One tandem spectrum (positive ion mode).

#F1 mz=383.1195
strong (>30%): 181.072 [C7H9N4O2+] 203.055 [C7H8N4NaO2+] 220.119 [C8H12N8+•]
medium (5-30%): 200.090 201.123 202.109 203.136 204.060 221.066 252.074
Assignment: Ion formula C14H16N8NaO4+; adduct and structure open. (p = 0.91). RT 0.6 min.

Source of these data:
Source given for the study: food metagenome
Acquired on: maXis
Study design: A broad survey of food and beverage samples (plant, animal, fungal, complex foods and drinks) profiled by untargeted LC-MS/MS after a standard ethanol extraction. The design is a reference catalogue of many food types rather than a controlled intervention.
Sample metadata: food category: food_source_complex; extract: ethanol-water (19:1); material: MMs_Peanut_Chocolate_Candies; setting: solid material, frozen; method: C18 reverse phase UHPLC, ESI positive, Bruker maXis impact HD
Title: GFOP - Food - Beverage - Data set 1
